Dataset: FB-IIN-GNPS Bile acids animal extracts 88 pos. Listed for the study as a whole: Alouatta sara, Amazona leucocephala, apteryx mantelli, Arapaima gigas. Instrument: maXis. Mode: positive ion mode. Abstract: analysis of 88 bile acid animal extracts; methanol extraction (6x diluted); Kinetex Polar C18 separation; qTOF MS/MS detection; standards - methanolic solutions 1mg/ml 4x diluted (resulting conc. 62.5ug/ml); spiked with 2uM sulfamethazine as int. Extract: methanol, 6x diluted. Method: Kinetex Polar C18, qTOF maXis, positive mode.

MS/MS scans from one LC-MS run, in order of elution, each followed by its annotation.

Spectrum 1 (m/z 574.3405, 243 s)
  126.0215[44] C2H8NO3S+
  145.1012[52] C11H13+
  197.1295[27]
  209.1309[45]
  211.1480[69] C16H19+
  225.1634[28] C17H21+
  250.1125[38]
  251.1793[50] C19H23+
  253.1987[38] C16H29S+
  267.1749[28] C19H23O+
  377.2809[57]
  502.2988[100] C29H44NO4S+ (H8O4 lost)
  503.3009[64]
  520.3090[43] C29H46NO5S+ (3 H2O lost)
Which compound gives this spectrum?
Likely formula C29H51NO8S ([M+H]+, ion C29H52NO8S+). Class: Steroids and steroid derivatives. (p = 0.95)

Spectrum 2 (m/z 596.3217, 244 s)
  148.0039[100] C2H7NNaO3S+
  398.2845[7] C24H41NNaS+
  399.2650[5]
  433.2721[7]
  524.2819[56]
  525.2822[21]
  526.2772[7]
  540.2698[6]
  542.2896[20]
  543.2979[8]
  558.2881[8]
  560.3088[14]
  561.2976[7]
  576.2903[6]
Best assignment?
Likely formula C29H51NO8S ([M+Na]+, ion C29H51NNaO8S+). (p = 0.94)

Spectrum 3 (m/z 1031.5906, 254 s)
  208.0637[9] C7H14NO4S+
  337.2521[14]
  338.2557[3]
  462.2667[100] C26H40NO4S+
  463.2702[28]
  464.2685[7]
  480.2768[19]
  481.2815[6]
  498.2881[32] C26H44NO6S+
  499.2908[9]
  516.2985[56] C26H46NO7S+
  517.3016[16]
  518.3007[5]
  1031.5894[5] C52H91N2O14S2+ (precursor)
Best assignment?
Composition C52H91N2O14S2+; not identified further. Class: Steroids and steroid derivatives. (p = 1.00)

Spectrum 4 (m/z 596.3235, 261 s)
  148.0038[100]
  149.9990[8] C5H5NNaOS+
  399.2621[10]
  453.2997[12]
  524.2788[59]
  525.2855[18] C26H46NaO7S+ (C3H5NO lost)
  542.2899[28]
  543.2930[10]
  560.3000[29]
  561.3024[9]
  578.3123[22] C29H49NNaO7S+ (H2O lost)
  593.2691[10]
  594.2806[10]
  596.3243[7] C29H51NNaO8S+ (precursor)
Which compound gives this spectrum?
Level 3: C29H51NO8S | [M+Na]+ | CC(CCC(O)C(C)C(=O)NCCS(=O)(=O)O)C1CCC2C3C(O)CC4CC(O)CCC4(C)C3CC(O)C12C or isomer

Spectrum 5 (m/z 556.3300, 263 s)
  126.0223[60] C2H8NO3S+
  209.1308[47]
  241.1945[100] C18H25+
  249.1649[34]
  250.1108[84] C10H20NO4S+
  251.1762[32]
  253.1929[46]
  255.2120[34]
  267.1737[71] C19H23O+
  377.2834[44] C27H37O+
  393.2771[43]
  502.3001[73] C29H44NO4S+ (3 H2O lost)
  504.3103[49]
  518.2900[31]
What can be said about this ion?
Composition C29H50NO7S+; not identified further. Class: Steroids and steroid derivatives. (p = 0.96)

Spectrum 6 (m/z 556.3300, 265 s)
  126.0219[69] C2H8NO3S+
  209.1329[93] C16H17+
  211.1489[90] C16H19+
  241.1959[59] C18H25+
  250.1102[70] C10H20NO4S+
  251.1803[67] C19H23+
  267.1731[54]
  269.1909[64] C19H25O+
  349.2924[38] C23H41S+
  377.2835[94] C27H37O+
  395.2925[88]
  502.2996[100] C29H44NO4S+ (3 H2O lost)
  503.3001[38]
  520.3096[51] C29H46NO5S+ (2 H2O lost)
Annotation?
Composition C29H50NO7S+; not identified further. Class: Steroids and steroid derivatives. (p = 0.99).
Candidates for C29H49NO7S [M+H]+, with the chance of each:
- CC(CCCC(C)C1CCC2C3C(O)CC4CC(=O)CCC4(C)C3CC(O)C12C)C(=O)NCCS(=O)(=O)O (in silico): 10%
- other: 90%

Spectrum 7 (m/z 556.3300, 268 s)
  126.0223[42] C2H8NO3S+
  209.1319[75] C16H17+
  211.1482[89] C16H19+
  250.1110[56] C10H20NO4S+
  251.1789[63] C19H23+
  253.1938[36]
  269.1900[71] C19H25O+
  349.2879[28] C26H37+
  377.2847[100] C27H37O+
  378.2870[26]
  395.2913[98]
  396.2968[34]
  502.2972[68] C29H44NO4S+ (3 H2O lost)
  520.3074[54] C29H46NO5S+ (2 H2O lost)
Best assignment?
Composition C29H50NO7S+; not identified further. (p = 0.99).
Candidates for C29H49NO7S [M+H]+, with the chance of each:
- CC(CCCC(C)C1CCC2C3C(O)CC4CC(=O)CCC4(C)C3CC(O)C12C)C(=O)NCCS(=O)(=O)O (in silico): 10%
- other: 90%

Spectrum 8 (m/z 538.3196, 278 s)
  105.0702[15] C8H9+
  126.0220[57] C2H8NO3S+
  135.1158[15]
  143.0854[14] C11H11+
  157.1026[34]
  209.1321[17] C16H17+
  211.1492[32]
  250.1107[100] C10H20NO4S+
  251.1793[29] C19H23+
  252.1860[32]
  253.1944[47] C19H25+
  264.1254[18] C11H22NO4S+
  377.2823[34]
  502.2979[24] C29H44NO4S+ (2 H2O lost)
What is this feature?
Composition C29H48NO6S+; not identified further. Class: Steroids and steroid derivatives. (p = 0.99)
